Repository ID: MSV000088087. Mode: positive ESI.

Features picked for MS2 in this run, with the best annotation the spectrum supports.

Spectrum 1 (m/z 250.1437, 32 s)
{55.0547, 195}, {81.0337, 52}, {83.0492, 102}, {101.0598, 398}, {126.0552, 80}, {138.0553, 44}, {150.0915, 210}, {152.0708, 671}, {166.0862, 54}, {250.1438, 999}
Composition C14H20NO3+; not identified further. Confidence 0.96.
Peak assignments: 55.0547 C4H7+ | 81.0337 C5H5O+ | 83.0492 C5H7O+ | 101.0598 C5H9O2+ | 126.0552 C6H8NO2+ | 138.0553 C7H8NO2+ | 150.0915 C9H12NO+ | 152.0708 C8H10NO2+ | 166.0862 C9H12NO2+ | 250.1438 C14H20NO3+ precursor

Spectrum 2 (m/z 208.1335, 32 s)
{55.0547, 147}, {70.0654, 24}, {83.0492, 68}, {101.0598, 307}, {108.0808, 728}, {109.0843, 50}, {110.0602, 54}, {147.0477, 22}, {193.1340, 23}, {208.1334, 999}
Composition C12H18NO2+; not identified further. Confidence 1.00.
Peak assignments: 55.0547 C4H7+ | 83.0492 C5H7O+ | 101.0598 C5H9O2+ | 108.0808 C7H10N+ | 110.0602 C6H8NO+ | 208.1334 C12H18NO2+ precursor

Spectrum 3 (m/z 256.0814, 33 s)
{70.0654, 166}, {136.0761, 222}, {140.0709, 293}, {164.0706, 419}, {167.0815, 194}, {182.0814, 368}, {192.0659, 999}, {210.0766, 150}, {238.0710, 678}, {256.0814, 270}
Ion C11H14NO6+, likely [M+H]+ of C11H13NO6; structure open. Likely class: Carboxylic acids and derivatives. Confidence 0.94.
Possible structures for C11H13NO6 [M+H]+ (probability): 2-(3,4-dimethyl-2,5-dioxopyrrol-1-yl)pentanedioic acid, CC1=C(C)C(=O)N(C(CCC(=O)O)C(=O)O)C1=O: 0.11 | none of these: 0.89
Peak assignments: 70.0654 C4H8N+ | 136.0761 C8H10NO+ | 140.0709 C7H10NO2+ | 164.0706 C9H10NO2+ | 182.0814 C9H12NO3+ | 192.0659 C10H10NO3+ | 210.0766 C10H12NO4+ | 238.0710 C11H12NO5+ | 256.0814 C11H14NO6+ precursor

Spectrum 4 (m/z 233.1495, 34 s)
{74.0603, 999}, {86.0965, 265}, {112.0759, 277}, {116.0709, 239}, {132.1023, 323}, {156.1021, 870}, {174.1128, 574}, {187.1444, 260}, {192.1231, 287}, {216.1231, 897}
Ion C10H21N2O4+, likely [M+H]+ of C10H20N2O4; structure open. Confidence 0.96.
Peak assignments: 74.0603 C3H8NO+ | 86.0965 C5H12N+ | 112.0759 C6H10NO+ | 116.0709 C5H10NO2+ | 132.1023 C6H14NO2+ | 156.1021 C8H14NO2+ | 174.1128 C8H16NO3+ | 187.1444 C9H19N2O2+ | 192.1231 C8H18NO4+ | 216.1231 C10H18NO4+

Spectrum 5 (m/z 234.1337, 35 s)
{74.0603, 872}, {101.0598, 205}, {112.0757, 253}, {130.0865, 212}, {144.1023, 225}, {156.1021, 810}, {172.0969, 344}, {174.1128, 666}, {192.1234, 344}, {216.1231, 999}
Ion C10H20NO5+, likely [M+H]+ of C10H19NO5; structure open. Confidence 0.94.
Peak assignments: 74.0603 C3H8NO+ | 101.0598 C5H9O2+ | 112.0757 C6H10NO+ | 130.0865 C6H12NO2+ | 144.1023 C7H14NO2+ | 156.1021 C8H14NO2+ | 172.0969 C8H14NO3+ | 174.1128 C8H16NO3+ | 192.1234 C8H18NO4+ | 216.1231 C10H18NO4+

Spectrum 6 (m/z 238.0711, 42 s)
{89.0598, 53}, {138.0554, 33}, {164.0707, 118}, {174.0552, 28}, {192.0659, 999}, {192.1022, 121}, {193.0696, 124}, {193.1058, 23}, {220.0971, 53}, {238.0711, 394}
Ion C11H12NO5+, likely [M+H]+ of C11H11NO5; structure open. Confidence 0.96.
Peak assignments: 164.0707 C9H10NO2+ | 192.0659 C10H10NO3+ | 238.0711 C11H12NO5+ precursor

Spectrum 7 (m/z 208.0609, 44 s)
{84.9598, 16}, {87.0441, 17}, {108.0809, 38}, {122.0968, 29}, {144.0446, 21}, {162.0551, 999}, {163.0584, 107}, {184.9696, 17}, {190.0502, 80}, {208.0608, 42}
Ion C10H10NO4+, likely [M+H]+ of C10H9NO4; structure open. Confidence 0.90.
Peak assignments: 162.0551 C9H8NO2+ | 190.0502 C10H8NO3+ | 208.0608 C10H10NO4+ precursor

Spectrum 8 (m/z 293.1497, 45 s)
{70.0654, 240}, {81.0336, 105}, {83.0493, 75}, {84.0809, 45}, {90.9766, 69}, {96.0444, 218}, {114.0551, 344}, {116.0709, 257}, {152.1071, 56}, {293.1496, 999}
Best ion formula, uncertain: C15H21N2O4+. Another ion of the same compound would help confirm this. Confidence 0.81.
Peak assignments: 70.0654 C4H8N+ | 81.0336 C5H5O+ | 83.0493 C5H7O+ | 84.0809 C5H10N+ | 96.0444 C5H6NO+ | 114.0551 C5H8NO2+ | 116.0709 C5H10NO2+ | 152.1071 C9H14NO+ | 293.1496 C15H21N2O4+ precursor

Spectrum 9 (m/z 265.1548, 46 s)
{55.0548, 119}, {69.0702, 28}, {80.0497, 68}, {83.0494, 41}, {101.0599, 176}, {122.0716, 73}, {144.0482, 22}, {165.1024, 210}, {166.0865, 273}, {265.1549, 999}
Composition C14H21N2O3+; not identified further. Confidence 0.99.
Peak assignments: 55.0548 C4H7+ | 69.0702 C5H9+ | 80.0497 C5H6N+ | 83.0494 C5H7O+ | 101.0599 C5H9O2+ | 165.1024 C9H13N2O+ | 166.0865 C9H12NO2+ | 265.1549 C14H21N2O3+ precursor

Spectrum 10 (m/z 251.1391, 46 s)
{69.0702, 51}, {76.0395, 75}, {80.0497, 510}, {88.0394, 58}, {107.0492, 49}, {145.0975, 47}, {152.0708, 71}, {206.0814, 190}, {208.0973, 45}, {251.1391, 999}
Composition C13H19N2O3+; not identified further. Confidence 0.98.
Peak assignments: 69.0702 C5H9+ | 76.0395 C2H6NO2+ | 80.0497 C5H6N+ | 88.0394 C3H6NO2+ | 107.0492 C7H7O+ | 145.0975 C6H13N2O2+ | 152.0708 C8H10NO2+ | 206.0814 C11H12NO3+ | 208.0973 C11H14NO3+ | 251.1391 C13H19N2O3+ precursor

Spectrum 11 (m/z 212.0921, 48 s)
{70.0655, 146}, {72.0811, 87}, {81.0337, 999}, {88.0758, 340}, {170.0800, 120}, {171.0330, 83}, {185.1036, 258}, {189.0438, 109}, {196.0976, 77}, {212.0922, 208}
Ion C10H14NO4+, likely [M+H]+ of C10H13NO4; structure open. Confidence 0.81.
Peak assignments: 70.0655 C4H8N+ | 72.0811 C4H10N+ | 81.0337 C5H5O+ | 88.0758 C4H10NO+ | 212.0922 C10H14NO4+ precursor

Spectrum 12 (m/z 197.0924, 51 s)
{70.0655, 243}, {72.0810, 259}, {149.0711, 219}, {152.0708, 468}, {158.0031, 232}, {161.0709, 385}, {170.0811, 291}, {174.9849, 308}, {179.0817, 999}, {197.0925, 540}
Not annotated.

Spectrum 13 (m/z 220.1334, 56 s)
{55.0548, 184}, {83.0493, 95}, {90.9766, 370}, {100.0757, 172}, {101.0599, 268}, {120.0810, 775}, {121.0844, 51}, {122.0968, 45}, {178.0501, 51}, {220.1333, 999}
Composition C13H18NO2+; not identified further. Confidence 0.95.
Peak assignments: 55.0548 C4H7+ | 83.0493 C5H7O+ | 100.0757 C5H10NO+ | 101.0599 C5H9O2+ | 120.0810 C8H10N+ | 122.0968 C8H12N+ | 220.1333 C13H18NO2+ precursor

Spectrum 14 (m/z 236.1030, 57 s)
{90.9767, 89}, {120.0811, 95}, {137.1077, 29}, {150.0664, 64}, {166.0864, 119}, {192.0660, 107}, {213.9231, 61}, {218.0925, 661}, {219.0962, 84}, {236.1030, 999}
Ion C11H14N3O3+, likely [M+H]+ of C11H13N3O3; structure open. Confidence 0.96.
Possible structures for C11H13N3O3 [M+H]+ (probability): 4-[(2-oxo-1,3-dihydrobenzimidazol-5-yl)amino]butanoic acid, O=C(O)CCCNc1ccc2[nH]c(=O)[nH]c2c1: 0.49 | none of these: 0.51
Peak assignments: 120.0811 C8H10N+ | 137.1077 C8H13N2+ | 150.0664 C7H8N3O+ | 166.0864 C9H12NO2+ | 192.0660 C10H10NO3+ | 218.0925 C11H12N3O2+ | 236.1030 C11H14N3O3+ precursor

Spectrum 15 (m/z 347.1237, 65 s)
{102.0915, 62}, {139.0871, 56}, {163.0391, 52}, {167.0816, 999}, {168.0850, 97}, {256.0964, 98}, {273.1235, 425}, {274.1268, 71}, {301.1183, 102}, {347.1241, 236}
Ion C17H19N2O6+, likely [M+H]+ of C17H18N2O6; structure open. Confidence 0.97.
Peak assignments: 102.0915 C5H12NO+ | 139.0871 C7H11N2O+ | 163.0391 C9H7O3+ | 167.0816 C8H11N2O2+ | 256.0964 C15H14NO3+ | 273.1235 C15H17N2O3+ | 301.1183 C16H17N2O4+ | 347.1241 C17H19N2O6+ precursor

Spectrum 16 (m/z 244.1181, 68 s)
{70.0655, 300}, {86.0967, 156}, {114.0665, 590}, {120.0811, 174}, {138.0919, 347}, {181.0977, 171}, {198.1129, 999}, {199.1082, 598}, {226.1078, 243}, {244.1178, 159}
Ion C11H18NO5+, likely [M+H]+ of C11H17NO5; structure open. Likely class: Carboxylic acids and derivatives. Confidence 0.91.
Possible structures for C11H17NO5 [M+H]+ (probability): O=C(O)CCCC(C(=O)O)N1CCCCC1=O (in silico): 0.08 | CC(C)C(NC(=O)CC=CCC(=O)O)C(=O)O (in silico): 0.05 | none of these: 0.87
Peak assignments: 70.0655 C4H8N+ | 86.0967 C5H12N+ | 120.0811 C8H10N+ | 138.0919 C8H12NO+ | 198.1129 C10H16NO3+ | 226.1078 C11H16NO4+ | 244.1178 C11H18NO5+ precursor

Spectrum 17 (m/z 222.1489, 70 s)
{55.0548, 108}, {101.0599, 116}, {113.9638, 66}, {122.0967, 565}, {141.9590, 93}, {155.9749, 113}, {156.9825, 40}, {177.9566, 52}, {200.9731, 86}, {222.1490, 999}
Composition C13H20NO2+; not identified further. Confidence 0.98.
Peak assignments: 55.0548 C4H7+ | 101.0599 C5H9O2+ | 122.0967 C8H12N+ | 222.1490 C13H20NO2+ precursor

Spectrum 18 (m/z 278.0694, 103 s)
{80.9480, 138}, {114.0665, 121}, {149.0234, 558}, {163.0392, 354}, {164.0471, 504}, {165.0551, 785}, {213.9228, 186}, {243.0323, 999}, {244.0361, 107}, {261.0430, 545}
Ion C10H16NO6S+, likely [M+NH4]+ of C10H12O6S; structure open. Confidence 0.97.
Peak assignments: 149.0234 C8H5O3+ | 163.0392 C9H7O3+ | 164.0471 C9H8O3+• | 165.0551 C9H9O3+ | 243.0323 C10H11O5S+ | 261.0430 C10H13O6S+

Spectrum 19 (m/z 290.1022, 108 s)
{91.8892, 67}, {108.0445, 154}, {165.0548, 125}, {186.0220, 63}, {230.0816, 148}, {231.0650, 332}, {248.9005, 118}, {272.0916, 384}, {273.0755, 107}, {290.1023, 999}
Composition C15H16NO5+; not identified further. Confidence 0.97.
Peak assignments: 108.0445 C6H6NO+ | 165.0548 C9H9O3+ | 230.0816 C13H12NO3+ | 231.0650 C13H11O4+ | 272.0916 C15H14NO4+ | 273.0755 C15H13O5+ | 290.1023 C15H16NO5+ precursor

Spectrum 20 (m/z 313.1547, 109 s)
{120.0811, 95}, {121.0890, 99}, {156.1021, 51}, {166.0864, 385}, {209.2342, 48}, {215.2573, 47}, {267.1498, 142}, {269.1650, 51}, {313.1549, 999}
Ion C18H21N2O3+, likely [M+H]+ of C18H20N2O3; structure open. Confidence 0.83.
Peak assignments: 120.0811 C8H10N+ | 121.0890 C8H11N+• | 156.1021 C8H14NO2+ | 166.0864 C9H12NO2+ | 267.1498 C17H19N2O+ | 269.1650 C17H21N2O+ | 313.1549 C18H21N2O3+ precursor

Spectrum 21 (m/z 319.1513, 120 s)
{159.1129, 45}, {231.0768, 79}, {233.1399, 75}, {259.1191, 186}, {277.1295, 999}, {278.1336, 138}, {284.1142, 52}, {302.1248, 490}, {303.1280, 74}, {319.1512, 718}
Best ion formula, uncertain: C14H19N6O3+. Confidence 0.77.
Peak assignments: 159.1129 C7H15N2O2+ | 231.0768 C12H11N2O3+ | 233.1399 C12H17N4O+ | 259.1191 C13H15N4O2+ | 277.1295 C13H17N4O3+ | 284.1142 C14H14N5O2+ | 302.1248 C14H16N5O3+ | 319.1512 C14H19N6O3+ precursor

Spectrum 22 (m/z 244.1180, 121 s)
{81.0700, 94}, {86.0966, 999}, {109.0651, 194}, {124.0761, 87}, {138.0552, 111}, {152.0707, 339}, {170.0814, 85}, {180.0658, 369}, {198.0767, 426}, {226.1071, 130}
Ion C11H18NO5+, likely [M+H]+ of C11H17NO5; structure open. Confidence 0.74.
Peak assignments: 81.0700 C6H9+ | 86.0966 C5H12N+ | 109.0651 C7H9O+ | 124.0761 C7H10NO+ | 138.0552 C7H8NO2+ | 152.0707 C8H10NO2+ | 170.0814 C8H12NO3+ | 180.0658 C9H10NO3+ | 198.0767 C9H12NO4+ | 226.1071 C11H16NO4+

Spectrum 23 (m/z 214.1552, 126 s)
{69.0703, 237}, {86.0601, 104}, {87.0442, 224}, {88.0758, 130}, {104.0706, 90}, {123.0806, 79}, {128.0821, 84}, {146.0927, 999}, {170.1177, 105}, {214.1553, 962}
Ion C10H20N3O2+, likely [M+H]+ of C10H19N3O2; structure open. Confidence 0.92.
Possible structures for C10H19N3O2 [M+H]+ (probability): N-(3-carboxypropyl)-N-(3-methyl-2-butenyl) guanidine, CC(C)=CCN(CCCC(=O)O)C(=N)N: 0.19 | CC(C)=CCNC(N)=NCCCC(=O)O: 0.09 | CC(C)=CCOC(=O)CCCN=C(N)N (in silico): 0.08 | none of these: 0.64
Peak assignments: 69.0703 C5H9+ | 86.0601 C4H8NO+ | 87.0442 C4H7O2+ | 88.0758 C4H10NO+ | 104.0706 C4H10NO2+ | 123.0806 C8H11O+ | 128.0821 C5H10N3O+ | 146.0927 C5H12N3O2+ | 170.1177 C9H16NO2+ | 214.1553 C10H20N3O2+ precursor

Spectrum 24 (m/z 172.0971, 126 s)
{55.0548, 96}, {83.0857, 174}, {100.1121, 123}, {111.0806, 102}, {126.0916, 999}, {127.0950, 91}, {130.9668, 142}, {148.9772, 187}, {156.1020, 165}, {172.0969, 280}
Ion C8H14NO3+, likely [M+H]+ of C8H13NO3; structure open. Likely class: Carboxylic acids and derivatives. Confidence 0.93.
Peak assignments: 55.0548 C4H7+ | 83.0857 C6H11+ | 100.1121 C6H14N+ | 111.0806 C7H11O+ | 126.0916 C7H12NO+ | 172.0969 C8H14NO3+ precursor

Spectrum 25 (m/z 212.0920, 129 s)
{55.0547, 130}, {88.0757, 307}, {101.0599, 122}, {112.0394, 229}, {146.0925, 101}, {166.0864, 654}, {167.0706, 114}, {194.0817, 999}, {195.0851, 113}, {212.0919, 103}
Ion C10H14NO4+, likely [M+H]+ of C10H13NO4; structure open. Confidence 0.94.
Peak assignments: 55.0547 C4H7+ | 88.0757 C4H10NO+ | 101.0599 C5H9O2+ | 112.0394 C5H6NO2+ | 166.0864 C9H12NO2+ | 167.0706 C9H11O3+ | 194.0817 C10H12NO3+ | 212.0919 C10H14NO4+ precursor

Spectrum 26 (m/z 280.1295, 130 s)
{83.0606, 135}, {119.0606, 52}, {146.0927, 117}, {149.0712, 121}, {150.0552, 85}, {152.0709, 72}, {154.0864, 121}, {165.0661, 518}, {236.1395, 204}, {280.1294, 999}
Level 4: C13H17N3O4 | [M+H]+.
Peak assignments: 83.0606 C4H7N2+ | 119.0606 C7H7N2+ | 146.0927 C5H12N3O2+ | 149.0712 C8H9N2O+ | 150.0552 C8H8NO2+ | 152.0709 C8H10NO2+ | 154.0864 C8H12NO2+ | 165.0661 C8H9N2O2+ | 236.1395 C12H18N3O2+ | 280.1294 C13H18N3O4+ precursor

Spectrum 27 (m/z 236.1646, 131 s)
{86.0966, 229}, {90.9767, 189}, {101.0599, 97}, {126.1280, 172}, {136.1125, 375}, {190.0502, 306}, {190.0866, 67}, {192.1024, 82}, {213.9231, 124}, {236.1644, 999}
Composition C14H22NO2+; not identified further. Confidence 0.93.
Peak assignments: 86.0966 C5H12N+ | 101.0599 C5H9O2+ | 126.1280 C8H16N+ | 136.1125 C9H14N+ | 192.1024 C11H14NO2+ | 236.1644 C14H22NO2+ precursor

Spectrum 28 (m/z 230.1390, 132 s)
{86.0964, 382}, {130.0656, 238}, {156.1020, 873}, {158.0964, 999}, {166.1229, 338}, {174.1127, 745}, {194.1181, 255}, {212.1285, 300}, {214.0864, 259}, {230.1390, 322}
Ion C11H20NO4+, likely [M+H]+ of C11H19NO4; structure open. Confidence 0.83.
Peak assignments: 86.0964 C5H12N+ | 130.0656 C9H8N+ | 156.1020 C8H14NO2+ | 158.0964 C11H12N+ | 166.1229 C10H16NO+ | 174.1127 C8H16NO3+ | 194.1181 C11H16NO2+ | 212.1285 C11H18NO3+ | 230.1390 C11H20NO4+ precursor

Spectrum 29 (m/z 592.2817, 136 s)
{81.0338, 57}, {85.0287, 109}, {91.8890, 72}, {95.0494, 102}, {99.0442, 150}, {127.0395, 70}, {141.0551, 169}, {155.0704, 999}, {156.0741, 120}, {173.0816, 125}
Ion C23H46NO16+, likely [M+NH4]+ of C23H42O16; structure open. Confidence 0.94.
Peak assignments: 81.0338 C5H5O+ | 85.0287 C4H5O2+ | 95.0494 C6H7O+ | 99.0442 C5H7O2+ | 127.0395 C6H7O3+ | 141.0551 C7H9O3+ | 155.0704 C8H11O3+ | 173.0816 C8H13O4+

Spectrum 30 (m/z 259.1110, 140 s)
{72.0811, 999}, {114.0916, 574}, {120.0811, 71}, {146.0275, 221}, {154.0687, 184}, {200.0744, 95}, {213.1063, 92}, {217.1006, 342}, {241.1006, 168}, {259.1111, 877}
Ion C11H19N2O3S+, likely [M+H]+ of C11H18N2O3S; structure open. Confidence 0.74.
Peak assignments: 72.0811 C4H10N+ | 114.0916 C6H12NO+ | 120.0811 C8H10N+ | 146.0275 C5H8NO2S+ | 154.0687 C8H12NS+ | 200.0744 C9H14NO2S+ | 213.1063 C10H17N2OS+ | 217.1006 C9H17N2O2S+ | 241.1006 C11H17N2O2S+ | 259.1111 C11H19N2O3S+ precursor

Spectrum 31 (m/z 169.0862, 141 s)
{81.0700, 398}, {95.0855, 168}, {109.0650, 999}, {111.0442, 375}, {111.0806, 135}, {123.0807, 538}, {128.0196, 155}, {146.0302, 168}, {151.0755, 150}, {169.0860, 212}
Ion C9H13O3+, likely [M+H]+ of C9H12O3; structure open. Confidence 0.79.
Possible structures for C9H12O3 [M+H]+ (probability): 3-methyl-2-(3-oxobutyl)-2H-furan-5-one, CC(=O)CCC1OC(=O)C=C1C: 0.13 | 3,5-dimethyl-5-(2-oxopropyl)furan-2-one, CC(=O)CC1(C)C=C(C)C(=O)O1: 0.05 | CC(=O)CCC1=C(C)COC1=O (in silico): 0.04 | none of these: 0.78
Peak assignments: 81.0700 C6H9+ | 95.0855 C7H11+ | 109.0650 C7H9O+ | 111.0442 C6H7O2+ | 111.0806 C7H11O+ | 123.0807 C8H11O+ | 151.0755 C9H11O2+ | 169.0860 C9H13O3+ precursor

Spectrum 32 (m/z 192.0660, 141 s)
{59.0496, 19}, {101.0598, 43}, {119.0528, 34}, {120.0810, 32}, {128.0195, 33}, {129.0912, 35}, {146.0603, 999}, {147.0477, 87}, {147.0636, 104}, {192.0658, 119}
Ion C10H10NO3+, likely [M+H]+ of C10H9NO3; structure open. Confidence 0.97.
Possible structures for C10H9NO3 [M+H]+ (probability): (2-oxo-2,3-dihydro-1H-indol-3-yl)acetic acid, O=C(O)CC1C(O)=Nc2ccccc21: 0.22 | 3-oxo-2,4-dihydro-1H-quinoline-2-carboxylic acid, O=C(O)C1Nc2ccccc2CC1=O: 0.06 | 2-oxo-1,2,3,4-tetrahydroquinoline-4-carboxylic acid, O=C(O)C1CC(O)=Nc2ccccc21: 0.03 | 5-hydroxyindole-3-acetic acid, O=C(O)Cc1c[nH]c2ccc(O)cc12: 0.03 | none of these: 0.66
Peak assignments: 146.0603 C9H8NO+ | 192.0658 C10H10NO3+ precursor

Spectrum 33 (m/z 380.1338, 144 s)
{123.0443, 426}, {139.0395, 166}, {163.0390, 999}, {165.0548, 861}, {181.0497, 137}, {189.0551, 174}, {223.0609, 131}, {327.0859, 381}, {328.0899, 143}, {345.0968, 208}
Ion C18H22NO8+, likely [M+NH4]+ of C18H18O8; structure open. Confidence 0.96.
Peak assignments: 123.0443 C7H7O2+ | 139.0395 C7H7O3+ | 163.0390 C9H7O3+ | 165.0548 C9H9O3+ | 181.0497 C9H9O4+ | 189.0551 C11H9O3+ | 223.0609 C11H11O5+ | 327.0859 C18H15O6+ | 345.0968 C18H17O7+

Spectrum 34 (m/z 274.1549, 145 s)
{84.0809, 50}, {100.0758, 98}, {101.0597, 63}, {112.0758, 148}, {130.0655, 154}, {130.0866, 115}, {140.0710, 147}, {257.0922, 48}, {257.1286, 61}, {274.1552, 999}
Composition C15H20N3O2+; not identified further. Confidence 0.98.
Peak assignments: 84.0809 C5H10N+ | 100.0758 C5H10NO+ | 101.0597 C5H9O2+ | 112.0758 C6H10NO+ | 130.0655 C9H8N+ | 130.0866 C6H12NO2+ | 140.0710 C7H10NO2+ | 257.1286 C15H17N2O2+ | 274.1552 C15H20N3O2+ precursor

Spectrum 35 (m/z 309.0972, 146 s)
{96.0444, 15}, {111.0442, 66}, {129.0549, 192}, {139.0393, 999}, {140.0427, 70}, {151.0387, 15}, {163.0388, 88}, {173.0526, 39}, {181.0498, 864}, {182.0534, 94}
Best ion formula, uncertain: C15H17O7+. Confidence 0.88.
Peak assignments: 111.0442 C6H7O2+ | 129.0549 C6H9O3+ | 139.0393 C7H7O3+ | 163.0388 C9H7O3+ | 181.0498 C9H9O4+

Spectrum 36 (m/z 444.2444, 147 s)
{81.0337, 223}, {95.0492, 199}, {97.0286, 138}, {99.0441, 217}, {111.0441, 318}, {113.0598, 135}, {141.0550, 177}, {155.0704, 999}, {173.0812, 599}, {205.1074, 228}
Ion C18H38NO11+, likely [M+NH4]+ of C18H34O11; structure open. Confidence 0.93.
Possible structures for C18H34O11 [M+NH4]+ (probability): COCC1OC(OC2C(COC)OC(O)C(OC)C2OC)C(OC)C(OC)C1O: 0.27 | COCC1OC(OC2C(CO)OC(O)C(OC)C2OC)C(OC)C(OC)C1OC: 0.06 | none of these: 0.67
Peak assignments: 81.0337 C5H5O+ | 95.0492 C6H7O+ | 97.0286 C5H5O2+ | 99.0441 C5H7O2+ | 111.0441 C6H7O2+ | 113.0598 C6H9O2+ | 141.0550 C7H9O3+ | 155.0704 C8H11O3+ | 173.0812 C8H13O4+ | 205.1074 C9H17O5+

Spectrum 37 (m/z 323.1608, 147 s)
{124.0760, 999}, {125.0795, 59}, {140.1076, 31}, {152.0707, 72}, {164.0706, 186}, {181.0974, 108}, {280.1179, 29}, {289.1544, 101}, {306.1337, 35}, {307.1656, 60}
Composition C16H23N2O5+; not identified further. Confidence 0.98.
Peak assignments: 124.0760 C7H10NO+ | 152.0707 C8H10NO2+ | 164.0706 C9H10NO2+ | 181.0974 C9H13N2O2+

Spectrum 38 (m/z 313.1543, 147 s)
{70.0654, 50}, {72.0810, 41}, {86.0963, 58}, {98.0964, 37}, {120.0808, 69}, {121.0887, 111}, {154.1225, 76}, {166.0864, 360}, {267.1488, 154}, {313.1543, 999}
Ion C18H21N2O3+, likely [M+H]+ of C18H20N2O3; structure open. Confidence 0.92.
Possible structures for C18H20N2O3 [M+H]+ (probability): Phe-Phe, NC(Cc1ccccc1)C(=O)NC(Cc1ccccc1)C(=O)O: 0.14 | none of these: 0.86
Peak assignments: 70.0654 C4H8N+ | 72.0810 C4H10N+ | 86.0963 C5H12N+ | 98.0964 C6H12N+ | 120.0808 C8H10N+ | 121.0887 C8H11N+• | 154.1225 C9H16NO+ | 166.0864 C9H12NO2+ | 267.1488 C17H19N2O+ | 313.1543 C18H21N2O3+ precursor
